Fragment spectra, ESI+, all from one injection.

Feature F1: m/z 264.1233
• 83.0493 → 3 (C5H7O+)
• 84.0446 → 1 (C4H6NO+)
• 85.0286 → 3 (C4H5O2+)
• 86.0601 → 2 (C4H8NO+)
• 97.0286 → 1 (C5H5O2+)
• 104.0707 → 5 (C4H10NO2+)
• 110.0601 → 2 (C6H8NO+)
• 111.0442 → 5 (C6H7O2+)
• 126.0551 → 2 (C6H8NO2+)
• 128.0706 → 3 (C6H10NO2+)
• 129.0547 → 3 (C6H9O3+)
• 144.0656 → 12 (C6H10NO3+)
• 146.0814 → 1 (C6H12NO3+)
• 190.0712 → 2
• 196.0968 → 2 (C10H14NO3+ loss of C4H4O)
• 200.1076 → 1 (C13H14NO+ loss of CH2O2 + H2O)
• 204.1019 → 1 (C12H14NO2+ loss of C2H4O2)
• 214.1069 → 3 (C10H16NO4+ loss of C4H2)
• 218.0798 → 1
• 218.1173 → 3 (C13H16NO2+ loss of CH2O2)
• 220.1323 → 2
• 232.1183 → 6
• 236.0891 → 1
• 246.0734 → 2
• 246.1115 → 5
• 246.1537 → 2
• 247.1061 → 2
• 264.1238 → 100 (C14H18NO4+ precursor)
Call: Ion formula C14H18NO4+; adduct and structure open. It comes off at 1.1 min.

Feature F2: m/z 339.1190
• 85.0286 → 5 (C4H5O2+)
• 105.0702 → 5 (C8H9+)
• 111.0442 → 6 (C6H7O2+)
• 117.0549 → 6 (C5H9O3+)
• 145.1014 → 5 (C11H13+)
• 159.0807 → 5 (C11H11O+)
• 187.1117 → 5 (C13H15O+)
• 206.0815 → 5 (C11H12NO3+)
• 231.1125 → 5 (C13H15N2O2+)
• 232.0971 → 7 (C13H14NO3+)
• 233.0919 → 5 (C12H13N2O3+)
• 259.1084 → 6 (C14H15N2O3+ loss of CH4O4)
• 275.1016 → 12
• 276.0874 → 5 (C14H14NO5+ loss of CH5NO2)
• 277.1187 → 8 (C14H17N2O4+ loss of CH2O3)
• 278.1053 → 5
• 279.0980 → 6 (C13H15N2O5+ loss of C2H4O2)
• 293.1135 → 19 (C14H17N2O5+ loss of CH2O2)
• 293.1496 → 5
• 294.0976 → 5 (C14H16NO6+ loss of CH3NO)
• 295.1302 → 5
• 303.0966 → 13
• 303.1329 → 9
• 321.0693 → 9
• 321.1086 → 57 (C15H17N2O6+ loss of H2O)
• 321.1448 → 14
• 322.0937 → 10
• 339.1190 → 100 (C15H19N2O7+ precursor)
Call: C15H19N2O7+; most likely C15H18N2O7 as [M+H]+. No structure assigned. It comes off at 1.1 min.

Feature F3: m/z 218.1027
• 84.0445 → 54 (C4H6NO+)
• 85.0286 → 32 (C4H5O2+)
• 96.0444 → 22 (C5H6NO+)
• 97.0286 → 9 (C5H5O2+)
• 98.0601 → 31 (C5H8NO+)
• 99.0442 → 16 (C5H7O2+)
• 109.0286 → 7 (C6H5O2+)
• 110.0601 → 7 (C6H8NO+)
• 111.0441 → 12 (C6H7O2+)
• 113.0598 → 12 (C6H9O2+)
• 114.0549 → 13 (C5H8NO2+)
• 116.0707 → 12 (C5H10NO2+)
• 122.0602 → 7 (C7H8NO+ loss of C2H8O4)
• 126.0550 → 87 (C6H8NO2+ loss of C3H8O3)
• 128.0707 → 10 (C6H10NO2+ loss of C3H6O3)
• 138.0551 → 100 (C7H8NO2+ loss of C2H8O3)
• 140.0707 → 39 (C7H10NO2+ loss of C2H6O3)
• 141.0547 → 12 (C7H9O3+ loss of C2H7NO2)
• 144.0655 → 17 (C6H10NO3+ loss of C3H6O2)
• 158.0815 → 24 (C7H12NO3+ loss of C2H4O2)
• 159.0654 → 6 (C7H11O4+ loss of C2H5NO)
• 168.0656 → 25 (C8H10NO3+ loss of CH6O2)
• 174.0550 → 28
• 176.0922 → 6 (C7H14NO4+ loss of C2H2O)
• 182.0813 → 17 (C9H12NO3+ loss of 2 H2O)
• 186.0761 → 11 (C8H12NO4+ loss of CH4O)
• 200.0916 → 15 (C9H14NO4+ loss of H2O)
• 200.1276 → 9
Call: Ion formula C9H16NO5+; adduct and structure open. It comes off at 1.0 min.

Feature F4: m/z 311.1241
• 99.0442 → 3 (C5H7O2+)
• 103.0392 → 3 (C4H7O3+)
• 117.0549 → 3 (C5H9O3+)
• 136.0760 → 3 (C8H10NO+)
• 148.0967 → 2 (C6H14NO3+)
• 149.1000 → 3
• 158.0813 → 7 (C7H12NO3+)
• 159.0846 → 7
• 203.1188 → 2 (C12H15N2O+)
• 209.1173 → 7 (C12H17O3+)
• 219.1068 → 5
• 229.0974 → 2 (C13H13N2O2+ loss of CH6O4)
• 231.1134 → 6 (C13H15N2O2+ loss of CH4O4)
• 232.0972 → 3 (C13H14NO3+ loss of CH5NO3)
• 237.1129 → 7 (C13H17O4+ loss of CH2N2O2)
• 247.1080 → 6 (C13H15N2O3+ loss of CH2O2 + H2O)
• 248.0920 → 3 (C13H14NO4+ loss of CH5NO2)
• 249.1229 → 4 (C13H17N2O3+ loss of CH2O3)
• 251.1038 → 3 (C12H15N2O4+ loss of C2H4O2)
• 265.0826 → 3 (C12H13N2O5+ loss of C2H6O)
• 265.1192 → 7 (C13H17N2O4+ loss of CH2O2)
• 266.1027 → 2 (C13H16NO5+ loss of CH3NO)
• 275.1036 → 11 (C14H15N2O4+ loss of 2 H2O)
• 293.0768 → 6
• 293.1128 → 34 (C14H17N2O5+ loss of H2O)
• 293.1486 → 3
• 294.1005 → 3
• 311.1251 → 100 (C14H19N2O6+ precursor)
Call: C14H19N2O6+; most likely C14H18N2O6 as [M+H]+. No structure assigned. It comes off at 1.0 min.

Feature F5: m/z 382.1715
• 83.0494 → 7 (C5H7O+)
• 84.0446 → 15 (C4H6NO+)
• 85.0286 → 7 (C4H5O2+)
• 88.0759 → 6 (C4H10NO+)
• 96.0447 → 8 (C5H6NO+)
• 97.0288 → 9 (C5H5O2+)
• 98.0602 → 14 (C5H8NO+)
• 99.0442 → 8 (C5H7O2+)
• 100.0758 → 6 (C5H10NO+)
• 110.0602 → 8 (C6H8NO+)
• 111.0443 → 11 (C6H7O2+)
• 116.0707 → 6 (C5H10NO2+)
• 126.0551 → 55 (C6H8NO2+)
• 138.0551 → 100 (C7H8NO2+)
• 144.0656 → 38 (C6H10NO3+)
• 160.0971 → 7 (C7H14NO3+)
• 168.0657 → 37 (C8H10NO3+)
• 170.0813 → 6 (C8H12NO3+)
• 186.0763 → 47 (C8H12NO4+)
• 190.1079 → 13 (C8H16NO4+)
• 204.0869 → 56 (C8H14NO5+)
• 318.1013 → 7
• 346.0989 → 6
• 350.1436 → 6
• 364.1087 → 17
• 364.1501 → 8
• 365.0985 → 6
• 365.1364 → 6
Call: C15H28NO10+; most likely C15H27NO10 as [M+H]+. No structure assigned. Likely class: Organooxygen compounds. It comes off at 1.0 min.

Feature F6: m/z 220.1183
• 82.0653 → 9 (C5H8N+)
• 83.0493 → 25 (C5H7O+)
• 84.0446 → 27 (C4H6NO+)
• 85.0286 → 29 (C4H5O2+)
• 86.0602 → 13 (C4H8NO+)
• 88.0759 → 7 (C4H10NO+)
• 98.0602 → 8 (C5H8NO+)
• 99.0443 → 7 (C5H7O2+)
• 100.0758 → 7 (C5H10NO+)
• 102.0913 → 5 (C5H12NO+)
• 110.0602 → 28 (C6H8NO+)
• 111.0442 → 58 (C6H7O2+)
• 112.0758 → 5 (C6H10NO+)
• 113.0598 → 7 (C6H9O2+)
• 114.0551 → 8 (C5H8NO2+)
• 114.0915 → 6 (C6H12NO+)
• 126.0551 → 36 (C6H8NO2+ loss of C3H10O3)
• 128.0707 → 100 (C6H10NO2+ loss of C3H8O3)
• 129.0547 → 14 (C6H9O3+ loss of C3H9NO2)
• 142.0864 → 10 (C7H12NO2+ loss of C2H6O3)
• 146.0813 → 17 (C6H12NO3+ loss of C3H6O2)
• 152.0708 → 17 (C8H10NO2+ loss of CH8O3)
• 156.1019 → 5 (C8H14NO2+ loss of CH2O2 + H2O)
• 160.0966 → 6 (C7H14NO3+ loss of C2H4O2)
• 170.0813 → 89 (C8H12NO3+ loss of CH6O2)
• 188.0919 → 45 (C8H14NO4+ loss of CH4O)
• 188.1283 → 9
• 202.1076 → 16 (C9H16NO4+ loss of H2O)
Call: C9H18NO5+; most likely C9H17NO5 as [M+H]+. No structure assigned. Likely class: Organooxygen compounds. It comes off at 1.0 min.

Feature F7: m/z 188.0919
• 75.0443 → 4
• 82.0654 → 6 (C5H8N+)
• 83.0493 → 19 (C5H7O+)
• 84.0446 → 100 (C4H6NO+)
• 85.0286 → 19 (C4H5O2+)
• 86.0602 → 8 (C4H8NO+)
• 87.0442 → 7 (C4H7O2+)
• 96.0445 → 7 (C5H6NO+ loss of C3H8O3)
• 97.0285 → 8 (C5H5O2+ loss of C3H9NO2)
• 98.0601 → 4 (C5H8NO+ loss of C3H6O3)
• 99.0441 → 2
• 100.0757 → 4 (C5H10NO+ loss of C3H4O3)
• 105.0547 → 4 (C4H9O3+ loss of C4H5NO)
• 110.0601 → 14 (C6H8NO+ loss of C2H6O3)
• 111.0441 → 32 (C6H7O2+ loss of C2H7NO2)
• 114.0550 → 5 (C5H8NO2+ loss of C3H6O2)
• 124.0757 → 2
• 126.0550 → 33 (C6H8NO2+ loss of C2H6O2)
• 128.0707 → 48 (C6H10NO2+ loss of C2H4O2)
• 129.0547 → 12 (C6H9O3+ loss of C2H5NO)
• 138.0550 → 5 (C7H8NO2+ loss of CH6O2)
• 140.0708 → 2
• 142.0863 → 3
• 146.0813 → 10 (C6H12NO3+ loss of C2H2O)
• 152.0707 → 5 (C8H10NO2+ loss of 2 H2O)
• 156.0659 → 3
• 170.0813 → 26 (C8H12NO3+ loss of H2O)
• 188.0919 → 35 (C8H14NO4+ precursor)
Call: Ion formula C8H14NO4+; adduct and structure open. Possibly formed in the source. It comes off at 1.1 min.

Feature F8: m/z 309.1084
• 75.0444 → 3
• 83.0493 → 3
• 85.0286 → 3
• 87.0442 → 5 (C4H7O2+)
• 97.0284 → 3
• 98.0601 → 8 (C5H8NO+)
• 103.0391 → 26 (C4H7O3+)
• 110.0600 → 2
• 111.0443 → 3
• 116.0707 → 10 (C5H10NO2+)
• 126.0550 → 2
• 129.0547 → 2
• 130.0864 → 19 (C6H12NO2+)
• 144.0656 → 18 (C6H10NO3+)
• 148.0969 → 35
• 158.0814 → 100 (C7H12NO3+)
• 178.0861 → 2
• 218.1024 → 55
• 246.0768 → 3
• 260.1140 → 2
• 264.0896 → 2
• 265.1186 → 3
• 278.1248 → 4
• 292.0854 → 5
• 292.1236 → 5
• 293.0797 → 2
• 293.1144 → 6
Call: Best ion formula, uncertain: C14H17N2O6+. It comes off at 1.0 min.

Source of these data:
Source given for the study: environmental samples
Mass spectrometer: Q Exactive
Preparation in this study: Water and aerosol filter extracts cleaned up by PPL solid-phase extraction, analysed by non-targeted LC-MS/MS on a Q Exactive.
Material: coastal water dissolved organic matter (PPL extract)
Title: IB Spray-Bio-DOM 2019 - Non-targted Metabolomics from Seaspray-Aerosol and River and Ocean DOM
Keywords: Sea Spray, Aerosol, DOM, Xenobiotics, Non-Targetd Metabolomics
